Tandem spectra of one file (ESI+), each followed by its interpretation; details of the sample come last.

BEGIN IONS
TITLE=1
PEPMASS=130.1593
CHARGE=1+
130.1592 999 C8H20N+ (precursor)
88.1122 487 C5H14N+
74.0966 105 C4H12N+
END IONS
Composition C8H20N+; not identified further. (p = 1.00). Retention 645 s. CE 30.

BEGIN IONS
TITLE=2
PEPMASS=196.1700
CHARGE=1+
196.1699 999 C12H22NO+ (precursor)
95.0857 7 C7H11+
84.0447 7 C4H6NO+
81.0700 6 C6H9+
END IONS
Composition C12H22NO+; not identified further. (p = 1.00). Retention 645 s. CE 30.

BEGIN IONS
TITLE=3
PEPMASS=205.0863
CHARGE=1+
149.0235 999 C8H5O3+
END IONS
Composition C12H13O3+; not identified further. (p = 0.97). Retention 646 s. CE 30.

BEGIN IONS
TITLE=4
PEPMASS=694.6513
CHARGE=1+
397.3834 999 C29H49+
257.2266 57 C19H29+
243.2110 67 C18H27+
215.1799 54 C16H23+
203.1797 59 C15H23+
189.1640 61 C14H21+
175.1482 135 C13H19+
161.1327 181 C12H17+
149.1326 106 C11H17+
147.1168 186 C11H15+
135.1170 136 C10H15+
123.1167 65 C9H15+
121.1013 54 C9H13+
111.1172 41 C8H15+
109.1014 120 C8H13+
107.0855 47 C8H11+
97.1015 53 C7H13+
95.0857 103 C7H11+
85.1012 54 C6H13+
83.0857 52 C6H11+
81.0700 95 C6H9+
71.0856 55 C5H11+
END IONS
SE 29:1/18:2, CCCCCC=CCC=CCCCCCCCC(=O)OC1CCC2(C)C(=CCC3C2CCC2(C)C(C(C)CCC(CC)C(C)C)CCC32)C1 or a close isomer (C47H80O2, [M+NH4]+). (p = 0.91). Retention 647 s. CE 30.
Chance of each structure for C47H80O2 [M+NH4]+: SE 29:1/18:2, CCCCCC=CCC=CCCCCCCCC(=O)OC1CCC2(C)C(=CCC3C2CCC2(C)C(C(C)CCC(CC)C(C)C)CCC32)C1, p=49%; something else, p=51%

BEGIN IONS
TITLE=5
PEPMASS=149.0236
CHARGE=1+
149.0236 999 C8H5O3+ (precursor)
121.0396 50
121.0285 228 C7H5O2+
111.0437 12
93.0336 27 C6H5O+
END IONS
Composition C8H5O3+; not identified further. (p = 1.00). Retention 648 s. CE 30.

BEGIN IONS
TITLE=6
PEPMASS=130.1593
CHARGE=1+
130.1592 999 C8H20N+ (precursor)
88.1122 509 C5H14N+
74.0965 110 C4H12N+
END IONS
Composition C8H20N+; not identified further. Likely class: Organonitrogen compounds. (p = 1.00). Retention 648 s. CE 30.

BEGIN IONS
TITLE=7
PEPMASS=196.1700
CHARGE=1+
196.1699 999 C12H22NO+ (precursor)
95.0855 6 C7H11+
84.0445 9 C4H6NO+
81.0702 7 C6H9+
END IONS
Composition C12H22NO+; not identified further. (p = 1.00). Retention 648 s. CE 30.

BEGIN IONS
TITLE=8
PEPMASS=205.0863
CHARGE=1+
149.0235 999 C8H5O3+
END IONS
Composition C12H13O3+; not identified further. (p = 1.00). Retention 648 s. CE 30.

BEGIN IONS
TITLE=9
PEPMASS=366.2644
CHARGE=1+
88.1122 999 C5H14N+
END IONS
Tentative composition C21H36NO4+. (p = 0.83). Retention 648 s. CE 30.

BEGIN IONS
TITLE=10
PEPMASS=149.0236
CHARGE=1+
149.0236 999 C8H5O3+ (precursor)
121.0395 46
121.0285 230 C7H5O2+
111.0443 14
93.0336 30 C6H5O+
END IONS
Composition C8H5O3+; not identified further. (p = 1.00). Retention 650 s. CE 30.

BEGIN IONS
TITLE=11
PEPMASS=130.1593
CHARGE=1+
130.1592 999 C8H20N+ (precursor)
88.1122 543 C5H14N+
74.0966 102 C4H12N+
END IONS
Composition C8H20N+; not identified further. (p = 1.00). Retention 650 s. CE 30.

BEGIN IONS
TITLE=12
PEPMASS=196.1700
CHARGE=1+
196.1699 999 C12H22NO+ (precursor)
95.0857 7 C7H11+
84.0444 8 C4H6NO+
81.0699 6 C6H9+
END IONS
Composition C12H22NO+; not identified further. (p = 1.00). Retention 650 s. CE 30.

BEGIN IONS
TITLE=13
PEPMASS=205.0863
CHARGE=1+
149.0235 999 C8H5O3+
END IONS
Composition C12H13O3+; not identified further. (p = 0.97). Retention 651 s. CE 30.

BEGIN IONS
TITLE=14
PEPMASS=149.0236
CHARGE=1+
149.0236 999 C8H5O3+ (precursor)
121.0396 56
121.0285 223 C7H5O2+
111.0442 11
93.0335 25 C6H5O+
END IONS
Composition C8H5O3+; not identified further. (p = 1.00). Retention 653 s. CE 30.

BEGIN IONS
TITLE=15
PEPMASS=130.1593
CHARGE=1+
130.1592 999 C8H20N+ (precursor)
88.1122 512 C5H14N+
74.0966 83 C4H12N+
END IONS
Composition C8H20N+; not identified further. (p = 1.00). Retention 653 s. CE 30.

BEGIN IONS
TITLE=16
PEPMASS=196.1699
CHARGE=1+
196.1699 999 C12H22NO+ (precursor)
95.0856 9 C7H11+
84.0444 8 C4H6NO+
81.0699 6 C6H9+
END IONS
Composition C12H22NO+; not identified further. (p = 1.00). Retention 653 s. CE 30.

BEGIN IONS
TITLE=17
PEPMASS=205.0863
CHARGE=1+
149.0235 999 C8H5O3+
END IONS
Composition C12H13O3+; not identified further. (p = 1.00). Retention 653 s. CE 30.

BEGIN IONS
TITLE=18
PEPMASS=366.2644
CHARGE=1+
88.1122 999 C5H14N+
END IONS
Tentative composition C21H36NO4+. (p = 0.74). Retention 653 s. CE 30.

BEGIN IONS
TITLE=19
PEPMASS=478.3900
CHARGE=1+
88.1122 999 C5H14N+
END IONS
Composition C29H52NO4+; not identified further. (p = 0.99). Retention 654 s. CE 30.

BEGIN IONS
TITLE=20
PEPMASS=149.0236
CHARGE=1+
149.0236 999 C8H5O3+ (precursor)
121.0396 56
121.0285 214 C7H5O2+
111.0436 9
93.0336 26 C6H5O+
END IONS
Composition C8H5O3+; not identified further. (p = 1.00). Retention 656 s. CE 30.

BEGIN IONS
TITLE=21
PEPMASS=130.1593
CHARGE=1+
130.1592 999 C8H20N+ (precursor)
88.1122 494 C5H14N+
74.0966 93 C4H12N+
END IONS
Composition C8H20N+; not identified further. (p = 1.00). Retention 656 s. CE 30.

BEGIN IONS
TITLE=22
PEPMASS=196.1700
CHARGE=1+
196.1698 999 C12H22NO+ (precursor)
95.0859 8 C7H11+
84.0448 8 C4H6NO+
81.0699 5 C6H9+
END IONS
Composition C12H22NO+; not identified further. (p = 1.00). Retention 656 s. CE 30.

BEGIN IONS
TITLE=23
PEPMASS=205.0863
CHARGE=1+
149.0235 999 C8H5O3+
END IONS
Composition C12H13O3+; not identified further. (p = 0.97). Retention 656 s. CE 30.

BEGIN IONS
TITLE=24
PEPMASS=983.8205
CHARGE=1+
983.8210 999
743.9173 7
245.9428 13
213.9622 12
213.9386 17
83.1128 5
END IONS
Not annotated. Retention 657 s. CE 30.

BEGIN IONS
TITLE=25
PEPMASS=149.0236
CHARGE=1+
149.0236 999 C8H5O3+ (precursor)
121.0396 54
121.0285 242 C7H5O2+
111.0442 12
93.0334 32 C6H5O+
END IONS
Composition C8H5O3+; not identified further. (p = 1.00). Retention 658 s. CE 30.

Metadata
Species: Arabidopsis thaliana
Mass spectrometer: Thermo Q Exactive HF hybrid Orbitrap
Sample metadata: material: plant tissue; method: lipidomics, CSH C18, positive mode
Study: Arabidopsis Nit1 knockout metabolomics
Repository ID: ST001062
